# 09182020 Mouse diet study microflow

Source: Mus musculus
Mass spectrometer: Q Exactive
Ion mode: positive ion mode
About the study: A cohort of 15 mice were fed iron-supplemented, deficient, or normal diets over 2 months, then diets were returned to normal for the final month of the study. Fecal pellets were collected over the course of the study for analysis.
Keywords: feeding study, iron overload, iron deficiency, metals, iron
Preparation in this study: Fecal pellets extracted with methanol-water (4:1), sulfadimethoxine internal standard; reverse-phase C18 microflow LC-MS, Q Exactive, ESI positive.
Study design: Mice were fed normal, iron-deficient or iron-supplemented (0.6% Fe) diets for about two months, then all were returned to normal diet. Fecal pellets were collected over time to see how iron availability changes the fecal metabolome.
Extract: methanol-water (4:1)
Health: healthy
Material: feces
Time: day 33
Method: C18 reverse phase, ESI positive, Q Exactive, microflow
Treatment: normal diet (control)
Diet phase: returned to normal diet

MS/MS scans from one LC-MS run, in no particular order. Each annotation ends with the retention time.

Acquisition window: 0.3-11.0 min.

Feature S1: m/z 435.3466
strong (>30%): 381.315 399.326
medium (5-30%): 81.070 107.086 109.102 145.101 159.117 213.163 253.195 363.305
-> The ion is C27H47O4+. Likely class: Steroids and steroid derivatives. RT = 321 s.
Peaks: 81.070: C6H9+ | 107.086: C8H11+ | 109.102: C8H13+ | 145.101: C11H13+ | 159.117: C12H15+ | 213.163: C16H21+ | 363.305: C27H39+ loss of H8O4 | 381.315: C27H41O+ loss of 3 H2O | 399.326: C27H43O2+ loss of 2 H2O

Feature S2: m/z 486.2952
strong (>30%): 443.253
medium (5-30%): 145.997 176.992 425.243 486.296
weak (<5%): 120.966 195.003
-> [M+Na]+ of LPE O-18:2, C23H46NO6P. RT = 373 s.
Peaks: 145.997: C2H6NNaO3P+ | 176.992: C3H7NaO5P+ | 195.003: C3H9NaO6P+ | 425.243: C21H39NaO5P+ loss of C2H7NO | 443.253: C21H41NaO6P+ loss of C2H5N | 486.296: C23H46NNaO6P+ precursor

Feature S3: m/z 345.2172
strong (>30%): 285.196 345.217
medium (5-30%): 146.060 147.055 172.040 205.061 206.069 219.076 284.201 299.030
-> C20H29N2O3+; most likely C20H28N2O3 as [M+H]+. No structure assigned. RT = 311 s.
Peaks: 146.060: C9H8NO+ loss of C11H21NO2 | 147.055: C8H7N2O+ loss of C12H22O2 | 172.040: C10H6NO2+ loss of C10H23NO | 205.061: C10H9N2O3+ loss of C10H20 | 219.076: C11H11N2O3+ loss of C9H18 | 284.201: C19H26NO+ loss of CH3NO2 | 285.196: C18H25N2O+ loss of C2H4O2 | 345.217: C20H29N2O3+ precursor

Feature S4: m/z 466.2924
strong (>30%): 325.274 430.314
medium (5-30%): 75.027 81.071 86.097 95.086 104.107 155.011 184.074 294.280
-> The ion is C22H45NO7P+. Likely class: Glycerophospholipids. RT = 353 s.
Peaks: 81.071: C6H9+ | 86.097: C5H12N+ | 95.086: C7H11+ | 104.107: C5H14NO+ | 155.011: C3H8O5P+ | 184.074: C5H15NO4P+ | 294.280: C19H36NO+ loss of C3H9O6P | 325.274: C20H37O3+ loss of C2H8NO4P

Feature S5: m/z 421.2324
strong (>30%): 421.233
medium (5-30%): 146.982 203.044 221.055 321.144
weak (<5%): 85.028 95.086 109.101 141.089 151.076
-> C18H39NaO7P+; most likely C18H39O7P as [M+Na]+. No structure assigned. RT = 381 s.
Chance of each structure for C18H39O7P [M+Na]+: Tri(butoxyethyl)phosphate, CCCCOCCOP(=O)(OCCOCCCC)OCCOCCCC (0.17) | something else (0.83)
Peaks: 85.028: C4H5O2+ | 95.086: C7H11+ | 109.101: C8H13+ | 141.089: C6H14NaO2+ | 146.982: C2H5NaO4P+ | 151.076: C9H11O2+ | 203.044: C6H13NaO4P+ | 221.055: C6H15NaO5P+ | 321.144: C12H27NaO6P+ loss of C6H12O | 421.233: C18H39NaO7P+ precursor

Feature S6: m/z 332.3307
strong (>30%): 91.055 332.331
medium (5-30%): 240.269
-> The ion is C23H42N+. RT = 349 s.
Peaks: 91.055: C7H7+ | 240.269: C16H34N+ loss of C7H8 | 332.331: C23H42N+ precursor

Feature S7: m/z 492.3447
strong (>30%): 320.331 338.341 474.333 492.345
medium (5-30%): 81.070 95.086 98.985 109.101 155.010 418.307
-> [M+H]+ of LPE O-20:2, C25H50NO6P. RT = 399 s.
Peaks: 81.070: C6H9+ | 95.086: C7H11+ | 98.985: H4O4P+ | 109.101: C8H13+ | 155.010: C3H8O5P+ | 320.331: C22H42N+ loss of C3H9O6P | 338.341: C22H44NO+ loss of C3H7O5P | 492.345: C25H51NO6P+ precursor

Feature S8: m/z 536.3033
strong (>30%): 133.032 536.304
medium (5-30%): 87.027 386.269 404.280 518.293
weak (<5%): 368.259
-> Formula only (level 4): ion C29H46NO6S+; adduct uncertain. RT = 296 s.
Peaks: 87.027: C4H7S+ | 133.032: C5H9O2S+ | 368.259: C24H34NO2+ loss of C5H12O4S | 386.269: C24H36NO3+ loss of C5H10O3S | 404.280: C24H38NO4+ loss of C5H8O2S | 518.293: C29H44NO5S+ loss of H2O | 536.304: C29H46NO6S+ precursor

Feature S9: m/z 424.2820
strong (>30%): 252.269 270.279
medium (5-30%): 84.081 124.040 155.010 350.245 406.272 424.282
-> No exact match. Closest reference: LPE O-16:1 ([M+H]+ 438.2979), shifted by -14.0157 (-CH2). Formula C20H42NO6P, [M+H]+. Reads as one CH2 fewer (demethylated form or lower homolog). RT = 353 s.
Peaks: 84.081: C5H10N+ | 155.010: C3H8O5P+ | 252.269: C17H34N+ loss of C3H9O6P | 270.279: C17H36NO+ loss of C3H7O5P | 406.272: C20H41NO5P+ loss of H2O | 424.282: C20H43NO6P+ precursor

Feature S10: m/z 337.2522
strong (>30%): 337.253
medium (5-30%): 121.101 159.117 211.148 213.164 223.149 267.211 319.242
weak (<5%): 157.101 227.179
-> The ion is C24H33O+. RT = 348 s.
Peaks: 121.101: C9H13+ | 157.101: C12H13+ loss of C12H20O | 159.117: C12H15+ loss of C12H18O | 211.148: C16H19+ loss of C8H14O | 213.164: C16H21+ loss of C8H12O | 223.149: C17H19+ loss of C7H14O | 227.179: C17H23+ loss of C7H10O | 267.211: C20H27+ loss of C4H6O | 319.242: C24H31+ loss of H2O | 337.253: C24H33O+ precursor

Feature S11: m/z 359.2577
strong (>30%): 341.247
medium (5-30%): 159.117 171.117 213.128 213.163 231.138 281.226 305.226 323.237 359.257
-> [M+H-2H2O]+ of C23H38O5; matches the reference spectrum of CC(CC(=O)O)C1CCC2C3C(O)CC4CC(O)CCC4(C)C3CC(O)C12C. RT = 293 s.
Peaks: 159.117: C12H15+ | 171.117: C13H15+ loss of C10H20O3 | 213.128: C15H17O+ loss of C8H18O2 | 213.163: C16H21+ loss of C7H14O3 | 231.138: C15H19O2+ loss of C8H16O | 281.226: C21H29+ loss of C2H6O3 | 305.226: C23H29+ loss of 3 H2O | 323.237: C23H31O+ loss of 2 H2O | 341.247: C23H33O2+ loss of H2O | 359.257: C23H35O3+ precursor

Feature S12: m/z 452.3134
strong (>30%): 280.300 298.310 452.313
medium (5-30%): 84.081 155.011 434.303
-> [M+H]+ of LPE O-17:1, C22H46NO6P. RT = 379 s.
Peaks: 84.081: C5H10N+ | 155.011: C3H8O5P+ | 280.300: C19H38N+ loss of C3H9O6P | 298.310: C19H40NO+ loss of C3H7O5P | 434.303: C22H45NO5P+ loss of H2O | 452.313: C22H47NO6P+ precursor

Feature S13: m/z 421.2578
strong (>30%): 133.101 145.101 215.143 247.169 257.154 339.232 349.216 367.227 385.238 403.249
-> Level 3: related to the [M+H]+ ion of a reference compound, CC(CCC(=O)O)C1CCC2C3C(=O)C(O)C4CC(O)CCC4(C)C3CCC12C, with +O -H2 (+13.9793 Da). Ion C24H37O6+, neutral C24H36O6. The formula is firmer than the structure. RT = 285 s.
Peaks: 133.101: C10H13+ | 145.101: C11H13+ | 215.143: C15H19O+ | 339.232: C23H31O2+ loss of CH6O4 | 367.227: C24H31O3+ loss of 3 H2O | 385.238: C24H33O4+ loss of 2 H2O | 403.249: C24H35O5+ loss of H2O

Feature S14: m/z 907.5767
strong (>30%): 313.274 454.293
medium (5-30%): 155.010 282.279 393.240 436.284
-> The ion is C42H89N2O14P2+. RT = 359 s.
Peaks: 155.010: C3H8O5P+ | 282.279: C18H36NO+ | 313.274: C19H37O3+ | 436.284: C21H43NO6P+ | 454.293: C21H45NO7P+

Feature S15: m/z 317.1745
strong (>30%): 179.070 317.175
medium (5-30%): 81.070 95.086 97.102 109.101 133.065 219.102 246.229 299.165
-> The ion is C19H25O4+. RT = 327 s.
Peaks: 81.070: C6H9+ | 95.086: C7H11+ | 97.102: C7H13+ | 109.101: C8H13+ | 133.065: C9H9O+ loss of C10H16O3 | 179.070: C10H11O3+ loss of C9H14O | 219.102: C13H15O3+ loss of C6H10O | 299.165: C19H23O3+ loss of H2O | 317.175: C19H25O4+ precursor

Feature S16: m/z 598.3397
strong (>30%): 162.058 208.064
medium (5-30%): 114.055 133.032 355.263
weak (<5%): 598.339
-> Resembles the [M+H]+ spectrum of Met-bMCA (CSCCC(NC(=O)CCC(C)C1CCC2C3C(O)C(O)C4CC(O)CCC4(C)C3CCC12C)C(=O)O, m/z 540.3353); the precursor differs by +C2H2O2. Likely C31H51NO8S, observed as [M+H]+. The scaffold is a hypothesis. RT = 298 s.
Peaks: 133.032: C5H9O2S+ | 162.058: C6H12NO2S+ | 208.064: C7H14NO4S+ | 355.263: C24H35O2+ | 598.339: C31H52NO8S+ precursor

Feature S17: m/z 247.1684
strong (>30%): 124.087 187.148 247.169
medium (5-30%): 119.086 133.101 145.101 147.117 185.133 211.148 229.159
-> The ion is C16H23O2+. RT = 344 s.
Peaks: 119.086: C9H11+ loss of C7H12O2 | 133.101: C10H13+ loss of C6H10O2 | 145.101: C11H13+ loss of C5H10O2 | 147.117: C11H15+ loss of C5H8O2 | 185.133: C14H17+ loss of C2H6O2 | 187.148: C14H19+ loss of C2H4O2 | 211.148: C16H19+ loss of 2 H2O | 229.159: C16H21O+ loss of H2O | 247.169: C16H23O2+ precursor

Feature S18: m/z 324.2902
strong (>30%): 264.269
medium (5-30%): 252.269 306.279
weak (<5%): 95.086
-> C20H39NO3, seen as [M+H-H2O]+: Cer 18:1;O2/2:0. RT = 389 s.
Peaks: 95.086: C7H11+ | 252.269: C17H34N+ loss of C3H4O2 | 264.269: C18H34N+ loss of C2H4O2 | 306.279: C20H36NO+ loss of H2O

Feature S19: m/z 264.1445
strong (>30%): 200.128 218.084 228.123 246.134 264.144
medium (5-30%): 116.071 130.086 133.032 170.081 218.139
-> C11H22NO6+; most likely C11H21NO6 as [M+H]+. No structure assigned. RT = 22 s.
Chance of each structure for C11H21NO6 [M+H]+: CC(C)CC(NCC(=O)C(O)C(O)CO)C(=O)O (0.18) | something else (0.82)
Peaks: 116.071: C5H10NO2+ loss of C6H12O4 | 130.086: C6H12NO2+ loss of C5H10O4 | 170.081: C8H12NO3+ loss of C3H10O3 | 200.128: C10H18NO3+ loss of CH2O2 + H2O | 218.139: C10H20NO4+ loss of CH2O2 | 228.123: C11H18NO4+ loss of 2 H2O | 246.134: C11H20NO5+ loss of H2O | 264.144: C11H22NO6+ precursor

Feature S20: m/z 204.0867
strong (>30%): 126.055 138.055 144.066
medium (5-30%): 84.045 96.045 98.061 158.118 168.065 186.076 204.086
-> The ion is C8H14NO5+. RT = 23 s.
Peaks: 84.045: C4H6NO+ loss of C4H8O4 | 96.045: C5H6NO+ loss of C3H8O4 | 98.061: C5H8NO+ loss of C3H6O4 | 126.055: C6H8NO2+ loss of C2H6O3 | 138.055: C7H8NO2+ loss of CH6O3 | 144.066: C6H10NO3+ loss of C2H4O2 | 168.065: C8H10NO3+ loss of 2 H2O | 186.076: C8H12NO4+ loss of H2O | 204.086: C8H14NO5+ precursor

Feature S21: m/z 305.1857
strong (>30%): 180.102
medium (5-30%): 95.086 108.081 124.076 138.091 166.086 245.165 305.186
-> The ion is C17H25N2O3+. RT = 232 s.
Peaks: 95.086: C7H11+ | 108.081: C7H10N+ loss of C10H15NO3 | 124.076: C7H10NO+ loss of C10H15NO2 | 138.091: C8H12NO+ loss of C9H13NO2 | 166.086: C9H12NO2+ loss of C8H13NO | 180.102: C10H14NO2+ loss of C7H11NO | 245.165: C15H21N2O+ loss of C2H4O2 | 305.186: C17H25N2O3+ precursor

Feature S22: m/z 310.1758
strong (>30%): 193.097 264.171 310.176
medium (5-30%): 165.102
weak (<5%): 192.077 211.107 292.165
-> C15H24N3O4+; most likely C15H23N3O4 as [M+H]+. No structure assigned. RT = 294 s.
Peaks: 165.102: C9H13N2O+ loss of C6H11NO3 | 192.077: C9H10N3O2+ loss of C6H14O2 | 193.097: C10H13N2O2+ loss of C5H11NO2 | 211.107: C10H15N2O3+ loss of C5H9NO | 264.171: C14H22N3O2+ loss of CH2O2 | 292.165: C15H22N3O3+ loss of H2O | 310.176: C15H24N3O4+ precursor

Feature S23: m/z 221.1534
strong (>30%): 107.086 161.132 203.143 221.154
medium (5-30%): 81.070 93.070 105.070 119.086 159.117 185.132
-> The ion is C14H21O2+. RT = 316 s.
Peaks: 81.070: C6H9+ loss of C8H12O2 | 93.070: C7H9+ loss of C7H12O2 | 105.070: C8H9+ loss of C6H12O2 | 107.086: C8H11+ loss of C6H10O2 | 119.086: C9H11+ loss of C5H10O2 | 159.117: C12H15+ loss of C2H6O2 | 161.132: C12H17+ loss of C2H4O2 | 185.132: C14H17+ loss of 2 H2O | 203.143: C14H19O+ loss of H2O | 221.154: C14H21O2+ precursor

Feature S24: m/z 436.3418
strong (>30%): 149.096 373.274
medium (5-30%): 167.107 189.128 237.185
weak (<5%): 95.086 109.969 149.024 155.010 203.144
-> The ion is C26H46NO4+. RT = 357 s.
Peaks: 95.086: C7H11+ | 149.024: C8H5O3+ | 149.096: C10H13O+ | 167.107: C10H15O2+ | 189.128: C13H17O+ | 203.144: C14H19O+ | 237.185: C15H25O2+ loss of C11H21NO2 | 373.274: C24H37O3+ loss of C2H9NO

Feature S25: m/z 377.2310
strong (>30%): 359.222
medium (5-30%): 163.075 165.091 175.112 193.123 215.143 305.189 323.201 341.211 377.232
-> Ion formula probably C22H33O5+. RT = 297 s.
Peaks: 163.075: C10H11O2+ | 165.091: C10H13O2+ | 175.112: C12H15O+ | 193.123: C12H17O2+ loss of C10H16O3 | 215.143: C15H19O+ loss of C7H14O4 | 323.201: C22H27O2+ loss of 3 H2O | 341.211: C22H29O3+ loss of 2 H2O | 359.222: C22H31O4+ loss of H2O | 377.232: C22H33O5+ precursor

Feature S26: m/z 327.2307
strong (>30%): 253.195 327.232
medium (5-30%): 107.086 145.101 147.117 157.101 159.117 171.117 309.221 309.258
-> The ion is C22H31O2+. RT = 288 s.
Peaks: 107.086: C8H11+ | 145.101: C11H13+ loss of C11H18O2 | 147.117: C11H15+ loss of C11H16O2 | 157.101: C12H13+ loss of C10H18O2 | 159.117: C12H15+ loss of C10H16O2 | 171.117: C13H15+ loss of C9H16O2 | 253.195: C19H25+ loss of C3H6O2 | 309.221: C22H29O+ loss of H2O | 327.232: C22H31O2+ precursor

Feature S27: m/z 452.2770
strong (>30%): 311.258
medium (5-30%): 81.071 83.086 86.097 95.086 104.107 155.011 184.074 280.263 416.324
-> The ion is C21H43NO7P+. RT = 340 s.
Peaks: 81.071: C6H9+ | 83.086: C6H11+ | 86.097: C5H12N+ | 95.086: C7H11+ | 104.107: C5H14NO+ | 155.011: C3H8O5P+ | 184.074: C5H15NO4P+ | 311.258: C19H35O3+ loss of C2H8NO4P

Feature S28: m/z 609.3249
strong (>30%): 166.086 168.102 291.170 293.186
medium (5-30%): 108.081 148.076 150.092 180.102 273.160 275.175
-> The ion is C33H45N4O7+. RT = 288 s.
Peaks: 108.081: C7H10N+ | 148.076: C9H10NO+ | 150.092: C9H12NO+ | 166.086: C9H12NO2+ | 168.102: C9H14NO2+ | 180.102: C10H14NO2+ | 273.160: C16H21N2O2+ | 275.175: C16H23N2O2+ | 291.170: C16H23N2O3+ | 293.186: C16H25N2O3+

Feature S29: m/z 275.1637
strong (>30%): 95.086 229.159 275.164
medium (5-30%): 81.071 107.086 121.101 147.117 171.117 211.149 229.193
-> The ion is C17H23O3+. RT = 274 s.
Peaks: 81.071: C6H9+ loss of C11H14O3 | 95.086: C7H11+ loss of C10H12O3 | 107.086: C8H11+ loss of C9H12O3 | 121.101: C9H13+ loss of C8H10O3 | 147.117: C11H15+ loss of C6H8O3 | 171.117: C13H15+ loss of C4H8O3 | 211.149: C16H19+ loss of CH2O2 + H2O | 229.159: C16H21O+ loss of CH2O2 | 275.164: C17H23O3+ precursor

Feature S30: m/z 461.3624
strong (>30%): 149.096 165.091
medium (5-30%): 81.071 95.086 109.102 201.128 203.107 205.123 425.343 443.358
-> The ion is C29H49O4+. RT = 398 s.
Peaks: 81.071: C6H9+ | 95.086: C7H11+ | 109.102: C8H13+ | 149.096: C10H13O+ | 165.091: C10H13O2+ | 201.128: C14H17O+ | 203.107: C13H15O2+ | 205.123: C13H17O2+ | 425.343: C29H45O2+ loss of 2 H2O
